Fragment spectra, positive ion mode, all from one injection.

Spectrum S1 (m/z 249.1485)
#1 249.148 999 (precursor)
#2 231.175 341
#3 231.138 435 (C15H19O2+ (H2O lost))
#4 231.102 136
#5 203.143 237 (C14H19O+ (CH2O2 lost))
#6 203.107 158 (C13H15O2+ (C2H6O lost))
#7 191.107 159 (C12H15O2+ (C3H6O lost))
#8 189.128 346 (C13H17O+ (C2H4O2 lost))
#9 189.091 147 (C12H13O2+ (C3H8O lost))
#10 185.133 158 (C14H17+ (CH2O2 + H2O lost))
#11 175.112 151 (C12H15O+ (C3H6O2 lost))
#12 171.117 147 (C13H15+ (C2H6O3 lost))
#13 161.096 221 (C11H13O+ (C4H8O2 lost))
#14 147.117 122 (C11H15+)
#15 133.101 127 (C10H13+)
#16 126.091 217
#17 119.086 132 (C9H11+)
#18 109.065 144 (C7H9O+)
Ion formula C15H21O3+; adduct and structure open. Class: Prenol lipids. Observed at 862 s.

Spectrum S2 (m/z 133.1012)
#1 133.101 999 (precursor)
#2 131.086 74
#3 118.078 26
#4 118.042 37
#5 105.070 665 (C8H9+ (C2H4 lost))
#6 93.070 29 (C7H9+ (C3H4 lost))
#7 91.054 154 (C7H7+ (C3H6 lost))
#8 79.054 29 (C6H7+ (C4H6 lost))
#9 55.055 28 (C4H7+ (C6H6 lost))
Ion formula C10H13+; adduct and structure open. Observed at 863 s.

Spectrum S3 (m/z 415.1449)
#1 415.146 525 (precursor)
#2 398.119 999 (C17H18F6NO3+ (NH3 lost))
#3 301.030 79 (C11H7F6O3+)
#4 98.097 270 (C6H12N+)
#5 81.070 64 (C6H9+)
flecainide, O=C(NCC1CCCCN1)c1cc(OCC(F)(F)F)ccc1OCC(F)(F)F; C17H20F6N2O3, [M+H]+. No standard was run. Class: Benzene and substituted derivatives. Observed at 865 s.
Candidates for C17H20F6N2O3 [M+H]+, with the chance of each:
- flecainide, O=C(NCC1CCCCN1)c1cc(OCC(F)(F)F)ccc1OCC(F)(F)F: 0.95
- none of these: 0.05

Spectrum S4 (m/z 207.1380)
#1 207.138 999 (precursor)
#2 189.128 246 (C13H17O+ (H2O lost))
#3 189.091 96
#4 189.055 51
#5 165.128 133 (C11H17O+ (C2H2O lost))
#6 161.133 143 (C12H17+ (CH2O2 lost))
#7 161.096 98 (C11H13O+ (C2H6O lost))
#8 161.060 78
#9 149.096 206 (C10H13O+ (C3H6O lost))
#10 147.117 225 (C11H15+ (C2H4O2 lost))
#11 147.081 77 (C10H11O+ (C3H8O lost))
#12 137.096 80 (C9H13O+ (C4H6O lost))
#13 133.101 72 (C10H13+ (C3H6O2 lost))
#14 123.081 108 (C8H11O+ (C5H8O lost))
#15 121.101 68 (C9H13+ (C4H6O2 lost))
#16 119.086 91 (C9H11+ (C4H8O2 lost))
#17 107.086 81 (C8H11+)
#18 105.070 60 (C8H9+)
Ion formula C13H19O2+; adduct and structure open. Observed at 866 s.

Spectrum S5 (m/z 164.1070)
#1 164.107 999 (precursor)
#2 146.105 17
#3 146.060 11
#4 136.112 9 (C9H14N+ (CO lost))
#5 136.076 67 (C8H10NO+ (C2H4 lost))
#6 122.105 7
#7 122.097 14 (C8H12N+ (C2H2O lost))
#8 121.101 8
#9 119.086 9 (C9H11+ (CH3NO lost))
#10 119.049 209 (C8H7O+ (C2H7N lost))
#11 105.070 9 (C8H9+ (C2H5NO lost))
#12 93.070 42 (C7H9+ (C3H5NO lost))
#13 72.045 179 (C3H6NO+ (C7H8 lost))
C10H14NO+; most likely C10H13NO as [M+H]+. No structure assigned. Observed at 868 s.
Candidates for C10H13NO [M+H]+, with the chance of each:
- N,N,4-trimethylbenzamide, Cc1ccc(C(=O)N(C)C)cc1: 0.09
- n,n,3-trimethylbenzamide, Cc1cccc(C(=O)N(C)C)c1: 0.08
- N,N-dimethylcyclohepta-2,4,6-triene-1-carboxamide, CN(C)C(=O)C1C=CC=CC=C1: 0.04
- none of these: 0.79

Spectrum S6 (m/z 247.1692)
#1 247.169 999 (precursor)
#2 229.159 202 (C16H21O+ (H2O lost))
#3 229.123 108
#4 205.159 198 (C14H21O+ (C2H2O lost))
#5 204.151 78 (C14H20O+•)
#6 201.164 92 (C15H21+ (CH2O2 lost))
#7 201.128 115 (C14H17O+ (C2H6O lost))
#8 189.128 111 (C13H17O+ (C3H6O lost))
#9 188.090 79
#10 187.148 171 (C14H19+ (C2H4O2 lost))
#11 187.112 125 (C13H15O+ (C3H8O lost))
#12 173.133 99 (C13H17+ (C3H6O2 lost))
#13 159.117 80 (C12H15+ (C4H8O2 lost))
#14 147.117 122 (C11H15+)
#15 137.096 81 (C9H13O+)
#16 111.081 90 (C7H11O+)
#17 83.086 77 (C6H11+)
#18 69.070 94 (C5H9+)
Ion formula C16H23O2+; adduct and structure open. Observed at 873 s.

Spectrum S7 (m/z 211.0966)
#1 211.097 999 (precursor)
#2 196.073 191 (C10H12O4+•)
#3 193.123 42
#4 191.054 29
#5 183.102 245 (C10H15O3+ (CO lost))
#6 181.050 22 (C9H9O4+ (C2H6 lost))
#7 169.101 33
#8 168.078 317 (C9H12O3+•)
#9 165.128 24
#10 165.055 16 (C9H9O3+ (C2H6O lost))
#11 155.086 17
#12 153.091 20 (C9H13O2+ (C2H2O2 lost))
#13 151.112 29
#14 151.076 66 (C9H11O2+ (C2H4O2 lost))
#15 150.068 54 (C9H10O2+•)
#16 125.060 18 (C7H9O2+ (C4H6O2 lost))
#17 123.081 50 (C8H11O+ (C3H4O3 lost))
#18 109.065 19 (C7H9O+)
C11H15O4+; most likely C11H14O4 as [M+H]+. No structure assigned. Observed at 874 s.
Candidates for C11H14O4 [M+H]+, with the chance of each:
- 3,4,6-trimethoxy-2-methylbenzaldehyde, COc1cc(OC)c(OC)c(C)c1C=O: 0.08
- 2-hydroxy-3,5-dimethoxy-4,6-dimethylbenzaldehyde, COc1c(C)c(C=O)c(O)c(OC)c1C: 0.07
- 2,3,4-trimethoxy-6-methylbenzaldehyde, COc1cc(C)c(C=O)c(OC)c1OC: 0.06
- 2,4,5-trimethoxy-3-methylbenzaldehyde, COc1cc(C=O)c(OC)c(C)c1OC: 0.05
- 4-hydroxy-2,5-dimethoxy-3,6-dimethylbenzaldehyde, COc1c(C)c(C=O)c(OC)c(C)c1O: 0.05
- none of these: 0.69

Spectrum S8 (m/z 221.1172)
#1 221.117 951 (precursor)
#2 207.102 174 (C12H15O3+ (CH2 lost))
#3 203.143 273
#4 203.107 597 (C13H15O2+ (H2O lost))
#5 203.071 183
#6 193.086 203 (C11H13O3+ (C2H4 lost))
#7 190.063 195
#8 175.148 167
#9 175.112 288 (C12H15O+ (CH2O2 lost))
#10 165.055 235 (C9H9O3+ (C4H8 lost))
#11 163.076 203 (C10H11O2+ (C3H6O lost))
#12 161.133 226
#13 161.096 999 (C11H13O+ (C2H4O2 lost))
#14 137.096 216 (C9H13O+ (C4H4O2 lost))
#15 133.101 183 (C10H13+ (C3H4O3 lost))
#16 119.086 170 (C9H11+)
#17 85.029 258 (C4H5O2+)
#18 83.049 190 (C5H7O+)
Ion formula C13H17O3+; adduct and structure open. Observed at 874 s.

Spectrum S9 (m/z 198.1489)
#1 198.149 214 (precursor)
#2 179.994 53
#3 136.022 50
#4 126.092 999 (C7H12NO+ (C4H8O lost))
#5 83.086 285 (C6H11+)
#6 55.055 66 (C4H7+)
Ion formula C11H20NO2+; adduct and structure open. Observed at 876 s.

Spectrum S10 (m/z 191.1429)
#1 191.143 999 (precursor)
#2 173.133 216 (C13H17+ (H2O lost))
#3 173.096 123
#4 173.060 52
#5 163.112 96 (C11H15O+ (C2H4 lost))
#6 149.133 89 (C11H17+ (C2H2O lost))
#7 149.096 97 (C10H13O+ (C3H6 lost))
#8 147.117 73 (C11H15+ (C2H4O lost))
#9 145.101 193 (C11H13+ (C2H6O lost))
#10 135.117 60 (C10H15+ (C3H4O lost))
#11 135.081 108 (C9H11O+ (C4H8 lost))
#12 133.101 194 (C10H13+ (C3H6O lost))
#13 131.086 128 (C10H11+ (C3H8O lost))
#14 121.101 95 (C9H13+ (C4H6O lost))
#15 121.065 54 (C8H9O+ (C5H10 lost))
#16 119.086 55 (C9H11+ (C4H8O lost))
#17 107.086 84 (C8H11+ (C5H8O lost))
#18 105.070 59 (C8H9+ (C5H10O lost))
Ion formula C13H19O+; adduct and structure open. Observed at 876 s.

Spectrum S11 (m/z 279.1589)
#1 279.159 999 (precursor)
#2 261.148 481 (C16H21O3+ (H2O lost))
#3 261.112 210
#4 243.138 237 (C16H19O2+ (2 H2O lost))
#5 233.154 507 (C15H21O2+ (CH2O2 lost))
#6 233.118 199 (C14H17O3+ (C2H6O lost))
#7 221.118 367 (C13H17O3+ (C3H6O lost))
#8 219.138 253 (C14H19O2+ (C2H4O2 lost))
#9 219.102 328 (C13H15O3+ (C3H8O lost))
#10 215.144 207 (C15H19O+ (CH2O2 + H2O lost))
#11 209.081 167 (C11H13O4+ (C5H10 lost))
#12 191.143 198 (C13H19O+ (C3H4O3 lost))
#13 173.133 226 (C13H17+)
#14 151.076 218 (C9H11O2+)
#15 151.039 522 (C8H7O3+)
#16 149.024 168 (C8H5O3+)
#17 139.076 198 (C8H11O2+)
#18 113.060 203 (C6H9O2+)
C16H23O4+; most likely C16H22O4 as [M+H]+. No structure assigned. Observed at 878 s.

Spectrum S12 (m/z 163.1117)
#1 163.112 999 (precursor)
#2 145.101 195 (C11H13+ (H2O lost))
#3 145.065 147
#4 135.117 102 (C10H15+ (CO lost))
#5 135.081 128 (C9H11O+ (C2H4 lost))
#6 135.044 36
#7 133.029 36
#8 121.101 172 (C9H13+ (C2H2O lost))
#9 121.065 70 (C8H9O+ (C3H6 lost))
#10 119.086 56 (C9H11+ (C2H4O lost))
#11 117.070 47 (C9H9+ (C2H6O lost))
#12 107.086 210 (C8H11+ (C3H4O lost))
#13 105.070 46 (C8H9+ (C3H6O lost))
#14 95.086 27 (C7H11+ (C4H4O lost))
#15 93.070 104 (C7H9+ (C4H6O lost))
#16 81.070 36 (C6H9+ (C5H6O lost))
#17 79.054 29 (C6H7+ (C5H8O lost))
#18 55.029 110
Ion formula C11H15O+; adduct and structure open. Observed at 879 s.

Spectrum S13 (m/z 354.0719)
#1 354.072 513 (precursor)
#2 321.092 143 (C15H13F2N3O3+•)
#3 320.084 51 (C15H12F2N3O3+ (H2S lost))
#4 185.052 241
#5 170.081 62
#6 170.027 693 (C7H8NO2S+)
#7 156.066 216
#8 139.063 53
#9 138.055 999 (C7H8NO2+)
#10 126.055 289 (C6H8NO2+)
#11 110.060 476 (C6H8NO+)
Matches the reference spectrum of 4'-O-Demethyl pantoprazole sulfide. Formula C15H13F2N3O3S, ion [M+H]+, structure COc1c(CSc2nc3ccc(OC(F)F)cc3[nH]2)[nH]ccc1=O. Observed at 880 s.

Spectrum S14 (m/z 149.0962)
#1 149.096 999 (precursor)
#2 131.086 95 (C10H11+ (H2O lost))
#3 131.049 20
#4 121.101 136 (C9H13+ (CO lost))
#5 121.065 106 (C8H9O+ (C2H4 lost))
#6 121.029 92
#7 109.065 14 (C7H9O+ (C3H4 lost))
#8 107.086 123 (C8H11+ (C2H2O lost))
#9 107.049 26 (C7H7O+ (C3H6 lost))
#10 105.070 74 (C8H9+ (C2H4O lost))
#11 105.034 27 (C7H5O+ (C3H8 lost))
#12 93.070 130 (C7H9+ (C3H4O lost))
#13 91.054 50 (C7H7+ (C3H6O lost))
#14 81.070 19 (C6H9+ (C4H4O lost))
#15 79.054 34 (C6H7+ (C4H6O lost))
#16 69.034 36 (C4H5O+ (C6H8 lost))
#17 65.039 14 (C5H5+ (C5H8O lost))
#18 55.018 18 (C3H3O+ (C7H10 lost))
Ion formula C10H13O+; adduct and structure open. Observed at 881 s.

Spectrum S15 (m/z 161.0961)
#1 161.096 999 (precursor)
#2 146.073 26 (C10H10O+•)
#3 143.086 84 (C11H11+ (H2O lost))
#4 133.101 209 (C10H13+ (CO lost))
#5 133.065 131 (C9H9O+ (C2H4 lost))
#6 131.086 10 (C10H11+ (CH2O lost))
#7 128.062 18
#8 119.086 188 (C9H11+ (C2H2O lost))
#9 117.070 30 (C9H9+ (C2H4O lost))
#10 115.054 26 (C9H7+ (C2H6O lost))
#11 113.042 14
#12 105.070 184 (C8H9+ (C3H4O lost))
#13 93.070 10 (C7H9+ (C4H4O lost))
#14 91.054 40 (C7H7+ (C4H6O lost))
#15 81.070 24 (C6H9+ (C5H4O lost))
#16 69.070 13 (C5H9+ (C6H4O lost))
#17 69.034 20 (C4H5O+ (C7H8 lost))
#18 55.018 10 (C3H3O+)
Ion formula C11H13O+; adduct and structure open. Observed at 887 s.

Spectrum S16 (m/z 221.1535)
#1 221.154 999 (precursor)
#2 203.143 390 (C14H19O+ (H2O lost))
#3 203.107 278
#4 179.071 173
#5 175.148 208 (C13H19+ (CH2O2 lost))
#6 175.112 902 (C12H15O+ (C2H6O lost))
#7 175.087 448
#8 163.112 387 (C11H15O+ (C3H6O lost))
#9 161.133 320 (C12H17+ (C2H4O2 lost))
#10 161.096 225 (C11H13O+ (C3H8O lost))
#11 161.060 233
#12 149.096 245 (C10H13O+ (C4H8O lost))
#13 147.117 139 (C11H15+ (C3H6O2 lost))
#14 135.081 232 (C9H11O+ (C5H10O lost))
#15 133.101 199 (C10H13+ (C4H8O2 lost))
#16 133.065 148 (C9H9O+ (C5H12O lost))
#17 119.086 195 (C9H11+)
#18 107.086 247 (C8H11+)
Ion formula C14H21O2+; adduct and structure open. Observed at 889 s.

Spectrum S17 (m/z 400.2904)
#1 191.128 65 (C9H19O4+)
#2 133.086 999 (C6H13O3+)
#3 117.091 34
#4 103.075 52 (C5H11O2+)
#5 89.060 541 (C4H9O2+)
#6 59.049 108 (C3H7O+)
C18H42NO8+; most likely C18H38O8 as [M+NH4]+. No structure assigned. Observed at 891 s.
Candidates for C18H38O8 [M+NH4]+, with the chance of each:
- CC(O)COC(C)COC(C)COC(C)COCCOCCOCCO (in silico): 0.07
- CC(CO)OCC(C)OCC(C)OCC(C)OCCOCCOCCO (in silico): 0.06
- none of these: 0.87

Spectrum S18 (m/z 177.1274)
#1 177.128 999 (precursor)
#2 159.117 161 (C12H15+ (H2O lost))
#3 159.081 43
#4 149.133 24 (C11H17+ (CO lost))
#5 149.096 77 (C10H13O+ (C2H4 lost))
#6 135.117 39 (C10H15+ (C2H2O lost))
#7 135.081 36 (C9H11O+ (C3H6 lost))
#8 133.101 25 (C10H13+ (C2H4O lost))
#9 131.086 77 (C10H11+ (C2H6O lost))
#10 121.101 47 (C9H13+ (C3H4O lost))
#11 121.065 26 (C8H9O+ (C4H8 lost))
#12 120.056 91
#13 119.086 38 (C9H11+ (C3H6O lost))
#14 117.070 29 (C9H9+ (C3H8O lost))
#15 107.086 44 (C8H11+ (C4H6O lost))
#16 105.070 21 (C8H9+ (C4H8O lost))
#17 93.070 30 (C7H9+ (C5H8O lost))
#18 59.049 150 (C3H7O+)
Ion formula C12H17O+; adduct and structure open. Observed at 892 s.

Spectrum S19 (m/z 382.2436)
#1 131.070 107 (C6H11O3+)
#2 117.055 999 (C5H9O3+)
#3 115.076 325 (C6H11O2+)
#4 97.065 55 (C6H9O+)
#5 59.049 564 (C3H7O+)
#6 57.034 30
C17H36NO8+; most likely C17H32O8 as [M+NH4]+. No structure assigned. Observed at 893 s.

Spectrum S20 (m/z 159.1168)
#1 159.117 999 (precursor)
#2 157.101 11
#3 144.094 39 (C11H12+•)
#4 144.057 12
#5 131.086 338 (C10H11+ (C2H4 lost))
#6 131.049 11
#7 129.070 11
#8 119.086 36 (C9H11+ (C3H4 lost))
#9 117.070 159 (C9H9+ (C3H6 lost))
#10 105.070 31 (C8H9+ (C4H6 lost))
#11 91.054 41 (C7H7+ (C5H8 lost))
#12 75.055 15
#13 72.045 11
Ion formula C12H15+; adduct and structure open. Observed at 894 s.

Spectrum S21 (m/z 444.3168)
#1 426.301 80
#2 177.112 189 (C8H17O4+)
#3 133.086 305 (C6H13O3+)
#4 117.091 35
#5 103.075 35
#6 89.060 999 (C4H9O2+)
#7 87.044 49 (C4H7O2+)
#8 59.049 128 (C3H7O+)
C20H46NO9+; most likely C20H42O9 as [M+NH4]+. No structure assigned. Class: Organooxygen compounds. Observed at 895 s.
Candidates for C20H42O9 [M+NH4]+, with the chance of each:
- CC(O)COC(C)COC(C)COC(C)COCCOCCOCCOCCO (in silico): 0.12
- CC(CO)OCC(C)OCC(C)OCC(C)OCCOCCOCCOCCO (in silico): 0.09
- none of these: 0.79

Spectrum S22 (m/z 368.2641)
#1 161.117 134 (C8H17O3+)
#2 115.076 285 (C6H11O2+)
#3 103.076 999 (C5H11O2+)
#4 101.060 169 (C5H9O2+)
#5 97.065 50 (C6H9O+)
#6 59.049 851 (C3H7O+)
#7 57.034 34
C17H38NO7+; most likely C17H34O7 as [M+NH4]+. No structure assigned. Observed at 900 s.

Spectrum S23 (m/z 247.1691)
#1 247.169 999 (precursor)
#2 229.159 260 (C16H21O+ (H2O lost))
#3 229.123 147
#4 229.086 83
#5 205.159 206 (C14H21O+ (C2H2O lost))
#6 205.123 125 (C13H17O2+ (C3H6 lost))
#7 204.151 79 (C14H20O+•)
#8 201.128 153 (C14H17O+ (C2H6O lost))
#9 191.107 91 (C12H15O2+ (C4H8 lost))
#10 189.128 213 (C13H17O+ (C3H6O lost))
#11 187.148 189 (C14H19+ (C2H4O2 lost))
#12 187.112 188 (C13H15O+ (C3H8O lost))
#13 173.133 88 (C13H17+ (C3H6O2 lost))
#14 173.096 120 (C12H13O+ (C4H10O lost))
#15 159.117 92 (C12H15+ (C4H8O2 lost))
#16 147.117 105 (C11H15+)
#17 145.101 84 (C11H13+)
#18 59.049 139 (C3H7O+)
Ion formula C16H23O2+; adduct and structure open. Observed at 900 s.

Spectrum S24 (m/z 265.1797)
#1 265.180 507 (precursor)
#2 247.169 879 (C16H23O2+ (H2O lost))
#3 247.133 98
#4 229.159 235 (C16H21O+ (2 H2O lost))
#5 219.138 82 (C14H19O2+ (C2H6O lost))
#6 205.159 999 (C14H21O+ (C2H4O2 lost))
#7 205.123 86 (C13H17O2+ (C3H8O lost))
#8 203.143 80 (C14H19O+ (C2H6O2 lost))
#9 201.164 154 (C15H21+ (CH2O2 + H2O lost))
#10 201.128 81 (C14H17O+ (C2H8O2 lost))
#11 189.128 122 (C13H17O+ (C3H8O2 lost))
#12 187.148 224 (C14H19+ (C2H6O3 lost))
#13 187.112 72 (C13H15O+ (C3H10O2 lost))
#14 185.133 100 (C14H17+ (C2H8O3 lost))
#15 173.096 129
#16 161.096 80 (C11H13O+)
#17 159.117 81 (C12H15+)
#18 145.101 76 (C11H13+)
Ion formula C16H25O3+; adduct and structure open. Observed at 904 s.

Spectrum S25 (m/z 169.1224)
#1 169.122 717 (precursor)
#2 154.078 207
#3 151.112 294 (C10H15O+ (H2O lost))
#4 151.076 275
#5 141.091 149 (C8H13O2+ (C2H4 lost))
#6 141.070 253
#7 137.060 130
#8 127.076 133 (C7H11O2+ (C3H6 lost))
#9 123.117 401 (C9H15+ (CH2O2 lost))
#10 123.081 364 (C8H11O+ (C2H6O lost))
#11 111.081 142 (C7H11O+ (C3H6O lost))
#12 109.101 999 (C8H13+ (C2H4O2 lost))
#13 109.065 350 (C7H9O+ (C3H8O lost))
#14 104.963 126
#15 99.044 107 (C5H7O2+ (C5H10 lost))
#16 95.086 223 (C7H11+ (C3H6O2 lost))
#17 81.070 250 (C6H9+ (C4H8O2 lost))
#18 71.049 107 (C4H7O+ (C6H10O lost))
C10H17O2+; most likely C10H16O2 as [M+H]+. No structure assigned. Observed at 904 s.
Candidates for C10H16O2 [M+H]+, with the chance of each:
- Geranic acid, CC(C)=CCCC(C)=CC(=O)O: 0.08
- jasmolactone, CC=CCCC1CCCC(=O)O1: 0.08
- UNII-X12NB2ST6R, CCC=CCCC1CCC(=O)O1: 0.05
- 1,2-campholide, CC12CCC(CC(=O)O1)C2(C)C: 0.05
- none of these: 0.74

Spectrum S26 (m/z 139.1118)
#1 139.112 999 (precursor)
#2 121.101 110 (C9H13+ (H2O lost))
#3 121.065 40
#4 121.040 20
#5 111.081 52 (C7H11O+ (C2H4 lost))
#6 111.044 23
#7 97.065 120 (C6H9O+ (C3H6 lost))
#8 95.086 55 (C7H11+ (C2H4O lost))
#9 93.070 106 (C7H9+ (C2H6O lost))
#10 83.049 75 (C5H7O+ (C4H8 lost))
#11 81.070 25 (C6H9+ (C3H6O lost))
#12 79.054 25 (C6H7+ (C3H8O lost))
#13 69.070 29
#14 69.034 503 (C4H5O+ (C5H10 lost))
#15 68.997 22
#16 67.054 16
#17 55.018 15
Neutral formula C9H14O ([M+H]+); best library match Isophorone, SMILES CC1=CC(=O)CC(C)(C)C1. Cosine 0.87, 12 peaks. Observed at 906 s.

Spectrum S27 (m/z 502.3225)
#1 207.123 50 (C9H19O5+)
#2 163.097 34
#3 147.065 131 (C6H11O4+)
#4 133.086 100 (C6H13O3+)
#5 131.070 60 (C6H11O3+)
#6 121.086 53 (C5H13O3+)
#7 103.039 999 (C4H7O3+)
#8 89.060 87 (C4H9O2+)
#9 87.044 67 (C4H7O2+)
#10 59.049 80 (C3H7O+)
C22H48NO11+; most likely C22H44O11 as [M+NH4]+. No structure assigned. Observed at 906 s.
Candidates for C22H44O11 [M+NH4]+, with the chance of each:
- CC(C)(C)OC(=O)COCCOCCOCCOCCOCCOCCOCCOCCO: 0.34
- COCCOCCOCCOCCOCCOCCOCCOCCOCC(=O)OC(C)C (in silico): 0.06
- none of these: 0.60

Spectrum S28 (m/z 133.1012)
#1 133.101 999 (precursor)
#2 131.086 62
#3 115.055 21
#4 105.070 631 (C8H9+ (C2H4 lost))
#5 103.054 19
#6 93.070 23
#7 91.054 123 (C7H7+ (C3H6 lost))
#8 79.054 25
#9 55.055 21
Ion formula C10H13+; adduct and structure open. Observed at 907 s.

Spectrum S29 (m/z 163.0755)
#1 163.076 999 (precursor)
#2 148.063 40
#3 145.101 156
#4 145.065 182 (C10H9O+ (H2O lost))
#5 135.117 83
#6 135.092 29
#7 135.081 96 (C9H11O+ (CO lost))
#8 135.044 37 (C8H7O2+ (C2H4 lost))
#9 133.029 46 (C8H5O2+ (C2H6 lost))
#10 121.101 148
#11 121.065 91 (C8H9O+ (C2H2O lost))
#12 119.086 42 (C9H11+ (CO2 lost))
#13 117.070 46 (C9H9+ (CH2O2 lost))
#14 107.086 144 (C8H11+ (C2O2 lost))
#15 105.070 25 (C8H9+ (C2H2O2 lost))
#16 93.070 72 (C7H9+ (C3H2O2 lost))
#17 79.054 28 (C6H7+ (C4H4O2 lost))
#18 59.049 29 (C3H7O+)
Ion formula C10H11O2+; adduct and structure open. Observed at 908 s.

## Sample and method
Mass spectrometer: Q Exactive HF
Material: river surface water
Setting: river, Luxembourg monitoring
Method: LC-HRMS Q Exactive HF, positive mode
Extract: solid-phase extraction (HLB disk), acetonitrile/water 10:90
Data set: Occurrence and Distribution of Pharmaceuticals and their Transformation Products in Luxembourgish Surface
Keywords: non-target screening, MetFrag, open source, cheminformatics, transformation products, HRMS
